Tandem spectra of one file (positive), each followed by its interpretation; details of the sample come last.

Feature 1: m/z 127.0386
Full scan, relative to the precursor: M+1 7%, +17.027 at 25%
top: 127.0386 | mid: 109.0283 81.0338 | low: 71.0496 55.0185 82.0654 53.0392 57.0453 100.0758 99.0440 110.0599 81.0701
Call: Composition C6H7O3+; not identified further. Retention time: 2.9 min. Collision energy 30.
Fragment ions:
53.0392 = C4H5+ (C2H2O3 lost)
55.0185 = C3H3O+ (C3H4O2 lost)
71.0496 = C4H7O+ (C2O2 lost)
81.0338 = C5H5O+ (CH2O2 lost)
99.0440 = C5H7O2+ (CO lost)
109.0283 = C6H5O2+ (H2O lost)
127.0386 = C6H7O3+ precursor

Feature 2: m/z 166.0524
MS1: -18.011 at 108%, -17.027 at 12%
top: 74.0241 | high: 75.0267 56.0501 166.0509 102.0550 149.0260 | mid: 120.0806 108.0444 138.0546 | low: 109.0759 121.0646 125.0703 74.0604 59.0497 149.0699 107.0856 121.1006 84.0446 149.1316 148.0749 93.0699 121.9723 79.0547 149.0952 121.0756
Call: [M+H]+, C5H11NO3S, CS(=O)CCC(N)C(=O)O, Methionine sulfoxide [level 2] Regioisomers cannot be ruled out by MS2. Compound class: Carboxylic acids and derivatives. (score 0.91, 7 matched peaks). Retention time: 2.9 min. Collision energy 30.
Fragment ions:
56.0501 = C3H6N+
74.0241 = C2H4NO2+ (C3H8OS lost)
74.0604 = C3H8NO+ (C2H4O2S lost)
84.0446 = C4H6NO+ (CH6O2S lost)
102.0550 = C4H8NO2+ (*CCC(N)C(=O)O)
149.0260 = C5H9O3S+ (NH3 lost)

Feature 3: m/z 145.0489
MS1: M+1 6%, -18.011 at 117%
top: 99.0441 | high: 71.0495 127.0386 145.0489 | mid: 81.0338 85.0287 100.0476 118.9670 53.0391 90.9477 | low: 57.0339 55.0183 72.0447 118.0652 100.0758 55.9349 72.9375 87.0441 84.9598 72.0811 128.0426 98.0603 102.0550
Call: Composition C6H9O4+; not identified further. Retention time: 2.9 min. Collision energy 30.
Fragment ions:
53.0391 = C4H5+ (C2H4O4 lost)
71.0495 = C4H7O+ (C2H2O3 lost)
81.0338 = C5H5O+ (CH2O2 + H2O lost)
85.0287 = C4H5O2+ (C2H4O2 lost)
99.0441 = C5H7O2+ (CH2O2 lost)
127.0386 = C6H7O3+ (H2O lost)
145.0489 = C6H9O4+ precursor

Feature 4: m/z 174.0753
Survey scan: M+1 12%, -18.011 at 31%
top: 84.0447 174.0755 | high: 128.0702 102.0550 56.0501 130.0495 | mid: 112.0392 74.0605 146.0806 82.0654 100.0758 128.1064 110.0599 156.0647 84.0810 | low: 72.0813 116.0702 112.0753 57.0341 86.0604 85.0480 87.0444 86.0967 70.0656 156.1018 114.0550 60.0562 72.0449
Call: Composition C7H12NO4+; not identified further. Likely class: Carboxylic acids and derivatives. Retention time: 2.9 min. Collision energy 30.
Fragment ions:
56.0501 = C3H6N+
74.0605 = C3H8NO+
82.0654 = C5H8N+ (C2H4O4 lost)
84.0447 = C4H6NO+ (C3H6O3 lost)
84.0810 = C5H10N+ (C2H2O4 lost)
100.0758 = C5H10NO+ (C2H2O3 lost)
102.0550 = C4H8NO2+ (C3H4O2 lost)
110.0599 = C6H8NO+ (CH2O2 + H2O lost)
112.0392 = C5H6NO2+ (C2H6O2 lost)
128.0702 = C6H10NO2+ (CH2O2 lost)
130.0495 = C5H8NO3+ (C2H4O lost)
146.0806 = C6H12NO3+ (CO lost)
156.0647 = C7H10NO3+ (H2O lost)
174.0755 = C7H12NO4+ precursor
Structure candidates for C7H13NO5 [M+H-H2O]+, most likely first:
N-lactoylthreonine, CC(O)C(=O)NC(C(=O)O)C(C)O: 40%
CC(NC(C(=O)O)C(C)O)C(=O)O: 7%
not listed: 53%

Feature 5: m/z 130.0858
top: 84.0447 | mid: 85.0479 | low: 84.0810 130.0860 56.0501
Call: Ion C6H12NO2+, likely [M+H]+ of C6H11NO2; structure open. Likely class: Carboxylic acids and derivatives. Retention time: 2.9 min. Collision energy 30.
Fragment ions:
84.0447 = C4H6NO+ (C2H6O lost)
130.0860 = C6H12NO2+ precursor
Structure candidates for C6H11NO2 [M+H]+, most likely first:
Pipecolic acid, O=C(O)C1CCCCN1: 44%
not listed: 56%

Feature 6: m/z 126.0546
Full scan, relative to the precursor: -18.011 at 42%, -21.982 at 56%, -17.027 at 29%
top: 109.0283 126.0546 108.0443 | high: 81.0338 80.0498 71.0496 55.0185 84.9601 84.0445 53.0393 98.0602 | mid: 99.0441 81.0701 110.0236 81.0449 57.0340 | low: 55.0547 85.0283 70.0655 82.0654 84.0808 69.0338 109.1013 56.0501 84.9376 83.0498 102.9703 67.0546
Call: Composition C6H8NO2+; not identified further. Possibly formed in the source. Retention time: 3.0 min. Collision energy 30.
Fragment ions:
53.0393 = C4H5+ (C2H3NO2 lost)
55.0185 = C3H3O+ (C3H5NO lost)
57.0340 = C3H5O+ (C3H3NO lost)
71.0496 = C4H7O+ (C2HNO lost)
80.0498 = C5H6N+ (CH2O2 lost)
81.0338 = C5H5O+ (CH3NO lost)
84.0445 = C4H6NO+ (C2H2O lost)
98.0602 = C5H8NO+ (CO lost)
99.0441 = C5H7O2+ (HCN lost)
108.0443 = C6H6NO+ (H2O lost)
109.0283 = C6H5O2+ (NH3 lost)
110.0236 = C5H4NO2+ (CH4 lost)
126.0546 = C6H8NO2+ precursor

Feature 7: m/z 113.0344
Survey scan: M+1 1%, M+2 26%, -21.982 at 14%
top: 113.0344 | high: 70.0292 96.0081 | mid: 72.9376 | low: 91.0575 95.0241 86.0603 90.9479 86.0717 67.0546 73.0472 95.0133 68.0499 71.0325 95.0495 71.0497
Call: [M+H]+, C4H4N2O2, O=c1cc[nH]c(=O)[nH]1, Uracil [level 2] A positional isomer or stereoisomer could give the same spectrum. Belongs to Organoheterocyclic compounds / Diazines. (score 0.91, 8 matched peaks). Retention time: 3.0 min. Collision energy 30.
Fragment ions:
70.0292 = C3H4NO+ (HNCO lost)
95.0241 = C4H3N2O+ (H2O lost)
96.0081 = C4H2NO2+ (NH3 lost)
113.0344 = C4H5N2O2+ precursor

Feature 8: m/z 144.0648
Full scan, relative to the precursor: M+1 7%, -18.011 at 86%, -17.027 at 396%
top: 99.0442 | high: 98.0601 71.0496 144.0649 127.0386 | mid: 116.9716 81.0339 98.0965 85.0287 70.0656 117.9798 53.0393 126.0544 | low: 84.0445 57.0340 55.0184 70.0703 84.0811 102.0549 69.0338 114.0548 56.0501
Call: Composition C6H10NO3+; not identified further. Possibly formed in the source. Retention time: 3.0 min. Collision energy 30.
Fragment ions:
53.0393 = C4H5+ (C2H5NO3 lost)
71.0496 = C4H7O+ (C2H3NO2 lost)
81.0339 = C5H5O+ (CH5NO2 lost)
85.0287 = C4H5O2+ (C2H5NO lost)
99.0442 = C5H7O2+ (CH3NO lost)
127.0386 = C6H7O3+ (NH3 lost)
144.0649 = C6H10NO3+ precursor

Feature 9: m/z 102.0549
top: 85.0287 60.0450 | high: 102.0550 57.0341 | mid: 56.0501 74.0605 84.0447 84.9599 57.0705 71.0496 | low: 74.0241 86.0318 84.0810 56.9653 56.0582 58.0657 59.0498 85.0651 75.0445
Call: Composition C4H8NO2+; not identified further. Retention time: 3.0 min. Collision energy 30.
Fragment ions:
56.0501 = C3H6N+ (CH2O2 lost)
57.0341 = C3H5O+ (CH3NO lost)
60.0450 = C2H6NO+ (C2H2O lost)
74.0605 = C3H8NO+ (CO lost)
84.0447 = C4H6NO+ (H2O lost)
85.0287 = C4H5O2+ (NH3 lost)
102.0550 = C4H8NO2+ precursor

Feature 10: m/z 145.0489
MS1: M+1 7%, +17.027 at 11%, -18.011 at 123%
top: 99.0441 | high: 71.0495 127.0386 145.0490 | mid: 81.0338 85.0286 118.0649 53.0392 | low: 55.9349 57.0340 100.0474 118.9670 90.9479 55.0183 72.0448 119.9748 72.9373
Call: Composition C6H9O4+; not identified further. Retention time: 3.0 min. Collision energy 30.
Fragment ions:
53.0392 = C4H5+ (C2H4O4 lost)
71.0495 = C4H7O+ (C2H2O3 lost)
81.0338 = C5H5O+ (CH2O2 + H2O lost)
85.0286 = C4H5O2+ (C2H4O2 lost)
99.0441 = C5H7O2+ (CH2O2 lost)
127.0386 = C6H7O3+ (H2O lost)
145.0490 = C6H9O4+ precursor

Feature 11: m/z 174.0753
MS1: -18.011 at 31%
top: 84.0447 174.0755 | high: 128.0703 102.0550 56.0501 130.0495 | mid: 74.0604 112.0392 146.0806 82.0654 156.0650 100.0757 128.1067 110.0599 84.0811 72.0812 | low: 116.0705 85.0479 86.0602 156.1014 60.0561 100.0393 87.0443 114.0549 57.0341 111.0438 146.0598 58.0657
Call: Composition C7H12NO4+; not identified further. Likely class: Carboxylic acids and derivatives. Retention time: 3.0 min. Collision energy 30.
Fragment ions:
56.0501 = C3H6N+
72.0812 = C4H10N+
74.0604 = C3H8NO+
82.0654 = C5H8N+ (C2H4O4 lost)
84.0447 = C4H6NO+ (C3H6O3 lost)
84.0811 = C5H10N+ (C2H2O4 lost)
100.0757 = C5H10NO+ (C2H2O3 lost)
102.0550 = C4H8NO2+ (C3H4O2 lost)
110.0599 = C6H8NO+ (CH2O2 + H2O lost)
112.0392 = C5H6NO2+ (C2H6O2 lost)
128.0703 = C6H10NO2+ (CH2O2 lost)
130.0495 = C5H8NO3+ (C2H4O lost)
146.0806 = C6H12NO3+ (CO lost)
156.0650 = C7H10NO3+ (H2O lost)
174.0755 = C7H12NO4+ precursor
Structure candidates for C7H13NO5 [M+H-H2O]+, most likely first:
N-lactoylthreonine, CC(O)C(=O)NC(C(=O)O)C(C)O: 40%
CC(NC(C(=O)O)C(C)O)C(=O)O: 7%
not listed: 53%

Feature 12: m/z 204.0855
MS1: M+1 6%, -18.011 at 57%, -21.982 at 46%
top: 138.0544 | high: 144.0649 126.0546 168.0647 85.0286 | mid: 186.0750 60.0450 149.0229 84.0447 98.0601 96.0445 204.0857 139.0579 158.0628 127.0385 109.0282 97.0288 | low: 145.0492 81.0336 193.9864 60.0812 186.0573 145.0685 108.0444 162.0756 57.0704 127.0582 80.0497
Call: Composition C8H14NO5+; not identified further. Likely class: Organooxygen compounds. Retention time: 3.0 min. Collision energy 30.
Fragment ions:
60.0450 = C2H6NO+
84.0447 = C4H6NO+
85.0286 = C4H5O2+
96.0445 = C5H6NO+
97.0288 = C5H5O2+
98.0601 = C5H8NO+
109.0282 = C6H5O2+ (C2H9NO3 lost)
126.0546 = C6H8NO2+ (C2H6O3 lost)
127.0385 = C6H7O3+ (C2H7NO2 lost)
138.0544 = C7H8NO2+ (CH6O3 lost)
144.0649 = C6H10NO3+ (C2H4O2 lost)
168.0647 = C8H10NO3+ (2 H2O lost)
186.0750 = C8H12NO4+ (H2O lost)
204.0857 = C8H14NO5+ precursor

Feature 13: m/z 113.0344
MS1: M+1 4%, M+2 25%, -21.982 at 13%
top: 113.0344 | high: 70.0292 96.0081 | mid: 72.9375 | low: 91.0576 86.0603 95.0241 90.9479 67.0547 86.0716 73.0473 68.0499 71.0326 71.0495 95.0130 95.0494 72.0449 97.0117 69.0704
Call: C4H4N2O2, seen as [M+H]+. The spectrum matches Uracil, c1c[nH]c(=O)[nH]c1=O (MSI level 2). Isomers are not excluded. Compound class: Organoheterocyclic compounds / Diazines. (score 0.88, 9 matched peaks). Retention time: 3.1 min. Collision energy 30.
Fragment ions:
70.0292 = C3H4NO+ (HNCO lost)
95.0241 = C4H3N2O+ (H2O lost)
96.0081 = C4H2NO2+ (NH3 lost)
113.0344 = C4H5N2O2+ precursor

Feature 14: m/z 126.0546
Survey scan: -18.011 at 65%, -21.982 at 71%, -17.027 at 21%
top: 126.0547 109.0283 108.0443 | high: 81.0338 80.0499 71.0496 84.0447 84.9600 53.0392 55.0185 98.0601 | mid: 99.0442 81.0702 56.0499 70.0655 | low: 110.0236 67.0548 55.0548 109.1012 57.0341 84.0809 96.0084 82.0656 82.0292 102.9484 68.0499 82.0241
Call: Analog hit: Thymine | Cc1cnc(O)nc1O | [M+H]+ | delta -0.9952 | +CH -N. That gives C6H7NO2 ([M+H]+). Treat the relationship as a lead only. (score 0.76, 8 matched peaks) Possibly an in-source product of scan 12. Retention time: 3.1 min. Collision energy 30.
Fragment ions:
53.0392 = C4H5+ (C2H3NO2 lost)
55.0548 = C4H7+ (C2HNO2 lost)
56.0499 = C3H6N+ (C3H2O2 lost)
67.0548 = C5H7+ (CHNO2 lost)
80.0499 = C5H6N+ (CH2O2 lost)
81.0338 = C5H5O+ (CH3NO lost)
82.0292 = C4H4NO+ (C2H4O lost)
84.0447 = C4H6NO+ (C2H2O lost)
108.0443 = C6H6NO+ (H2O lost)
109.0283 = C6H5O2+ (NH3 lost)
110.0236 = C5H4NO2+ (CH4 lost)
126.0547 = C6H8NO2+ precursor

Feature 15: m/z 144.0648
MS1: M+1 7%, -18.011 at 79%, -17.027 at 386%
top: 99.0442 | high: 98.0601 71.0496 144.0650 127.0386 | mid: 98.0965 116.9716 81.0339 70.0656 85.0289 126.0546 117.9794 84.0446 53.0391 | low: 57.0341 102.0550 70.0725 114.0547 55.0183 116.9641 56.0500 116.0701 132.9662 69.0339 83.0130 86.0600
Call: Composition C6H10NO3+; not identified further. Possibly formed in the source. Retention time: 3.1 min. Collision energy 30.
Fragment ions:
53.0391 = C4H5+ (C2H5NO3 lost)
71.0496 = C4H7O+ (C2H3NO2 lost)
81.0339 = C5H5O+ (CH5NO2 lost)
85.0289 = C4H5O2+ (C2H5NO lost)
99.0442 = C5H7O2+ (CH3NO lost)
127.0386 = C6H7O3+ (NH3 lost)
144.0650 = C6H10NO3+ precursor

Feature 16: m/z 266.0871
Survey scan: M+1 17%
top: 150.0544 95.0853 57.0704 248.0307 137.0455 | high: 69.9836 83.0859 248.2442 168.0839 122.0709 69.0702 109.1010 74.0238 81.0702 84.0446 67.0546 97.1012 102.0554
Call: Formula C10H11N5O4 ([M+H]+), rings plus double bonds: 8. No structure assigned. Retention time: 3.1 min. Collision energy 30.
Fragment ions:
57.0704 = C4H9+
67.0546 = C5H7+
69.0702 = C5H9+
74.0238 = C2H4NO2+
81.0702 = C6H9+
84.0446 = C4H6NO+
95.0853 = C7H11+
102.0554 = C4H8NO2+
122.0709 = C6H8N3+
137.0455 = C5H5N4O+
150.0544 = C8H8NO2+

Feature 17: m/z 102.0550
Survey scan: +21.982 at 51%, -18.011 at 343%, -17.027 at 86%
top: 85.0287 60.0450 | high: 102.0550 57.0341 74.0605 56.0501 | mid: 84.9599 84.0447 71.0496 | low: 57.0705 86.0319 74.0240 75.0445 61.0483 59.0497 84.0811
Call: Composition C4H8NO2+; not identified further. Retention time: 3.1 min. Collision energy 30.
Fragment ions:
56.0501 = C3H6N+ (CH2O2 lost)
57.0341 = C3H5O+ (CH3NO lost)
60.0450 = C2H6NO+ (C2H2O lost)
74.0605 = C3H8NO+ (CO lost)
84.0447 = C4H6NO+ (H2O lost)
85.0287 = C4H5O2+ (NH3 lost)
102.0550 = C4H8NO2+ precursor

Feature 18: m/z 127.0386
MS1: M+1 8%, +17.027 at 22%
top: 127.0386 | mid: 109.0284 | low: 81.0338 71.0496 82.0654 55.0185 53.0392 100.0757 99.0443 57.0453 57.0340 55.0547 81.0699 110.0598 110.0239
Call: Composition C6H7O3+; not identified further. Retention time: 3.1 min. Collision energy 30.
Fragment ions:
53.0392 = C4H5+ (C2H2O3 lost)
55.0185 = C3H3O+ (C3H4O2 lost)
55.0547 = C4H7+ (C2O3 lost)
57.0340 = C3H5O+ (C3H2O2 lost)
71.0496 = C4H7O+ (C2O2 lost)
81.0338 = C5H5O+ (CH2O2 lost)
99.0443 = C5H7O2+ (CO lost)
109.0284 = C6H5O2+ (H2O lost)
127.0386 = C6H7O3+ precursor

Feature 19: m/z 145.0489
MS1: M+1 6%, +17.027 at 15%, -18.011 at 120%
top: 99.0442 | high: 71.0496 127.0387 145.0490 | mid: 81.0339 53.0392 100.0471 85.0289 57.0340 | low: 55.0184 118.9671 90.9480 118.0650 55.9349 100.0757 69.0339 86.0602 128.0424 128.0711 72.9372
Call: Composition C6H9O4+; not identified further. Retention time: 3.1 min. Collision energy 30.
Fragment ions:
53.0392 = C4H5+ (C2H4O4 lost)
57.0340 = C3H5O+ (C3H4O3 lost)
71.0496 = C4H7O+ (C2H2O3 lost)
81.0339 = C5H5O+ (CH2O2 + H2O lost)
85.0289 = C4H5O2+ (C2H4O2 lost)
99.0442 = C5H7O2+ (CH2O2 lost)
127.0387 = C6H7O3+ (H2O lost)
145.0490 = C6H9O4+ precursor

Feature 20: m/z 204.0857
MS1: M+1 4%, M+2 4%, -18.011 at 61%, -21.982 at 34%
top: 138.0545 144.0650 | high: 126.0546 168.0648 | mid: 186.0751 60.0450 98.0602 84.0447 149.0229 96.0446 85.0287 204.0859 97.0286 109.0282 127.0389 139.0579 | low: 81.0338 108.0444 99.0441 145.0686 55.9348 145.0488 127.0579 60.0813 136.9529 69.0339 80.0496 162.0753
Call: Composition C8H14NO5+; not identified further. Likely class: Organooxygen compounds. Retention time: 3.1 min. Collision energy 30.
Fragment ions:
60.0450 = C2H6NO+
84.0447 = C4H6NO+
85.0287 = C4H5O2+
96.0446 = C5H6NO+
97.0286 = C5H5O2+
98.0602 = C5H8NO+
109.0282 = C6H5O2+ (C2H9NO3 lost)
126.0546 = C6H8NO2+ (C2H6O3 lost)
127.0389 = C6H7O3+ (C2H7NO2 lost)
138.0545 = C7H8NO2+ (CH6O3 lost)
144.0650 = C6H10NO3+ (C2H4O2 lost)
168.0648 = C8H10NO3+ (2 H2O lost)
186.0751 = C8H12NO4+ (H2O lost)
204.0859 = C8H14NO5+ precursor

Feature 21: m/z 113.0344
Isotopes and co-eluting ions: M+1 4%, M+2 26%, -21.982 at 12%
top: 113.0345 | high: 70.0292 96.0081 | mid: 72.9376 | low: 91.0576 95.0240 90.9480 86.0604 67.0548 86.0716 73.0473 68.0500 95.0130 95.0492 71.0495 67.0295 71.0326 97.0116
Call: C4H4N2O2, seen as [M+H]+. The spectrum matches Uracil, c1cc(=O)[nH]c(=O)[nH]1 (MSI level 2). Belongs to Organoheterocyclic compounds > Diazines. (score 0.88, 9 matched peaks). Retention time: 3.2 min. Collision energy 30.
Fragment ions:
70.0292 = C3H4NO+ (HNCO lost)
95.0240 = C4H3N2O+ (H2O lost)
96.0081 = C4H2NO2+ (NH3 lost)
113.0345 = C4H5N2O2+ precursor

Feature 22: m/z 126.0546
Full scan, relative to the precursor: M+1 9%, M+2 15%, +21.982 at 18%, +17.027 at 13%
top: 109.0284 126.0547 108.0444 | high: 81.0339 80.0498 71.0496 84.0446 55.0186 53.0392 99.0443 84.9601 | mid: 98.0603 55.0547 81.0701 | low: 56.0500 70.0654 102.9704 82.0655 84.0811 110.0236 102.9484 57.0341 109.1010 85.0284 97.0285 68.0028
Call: Composition C6H8NO2+; not identified further. Possibly formed in the source. Retention time: 3.2 min. Collision energy 30.
Fragment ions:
53.0392 = C4H5+ (C2H3NO2 lost)
55.0186 = C3H3O+ (C3H5NO lost)
55.0547 = C4H7+ (C2HNO2 lost)
71.0496 = C4H7O+ (C2HNO lost)
80.0498 = C5H6N+ (CH2O2 lost)
81.0339 = C5H5O+ (CH3NO lost)
84.0446 = C4H6NO+ (C2H2O lost)
98.0603 = C5H8NO+ (CO lost)
99.0443 = C5H7O2+ (HCN lost)
108.0444 = C6H6NO+ (H2O lost)
109.0284 = C6H5O2+ (NH3 lost)
126.0547 = C6H8NO2+ precursor

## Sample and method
Sample origin: Homo sapiens
Time: 72 h pyruvate deprivation
Strain: RKO
Treatment: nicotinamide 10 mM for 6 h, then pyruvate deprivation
Method: positive mode, HSS T3 reversed phase
Material: colorectal cancer cells
Run details: genotype: wild-type
Data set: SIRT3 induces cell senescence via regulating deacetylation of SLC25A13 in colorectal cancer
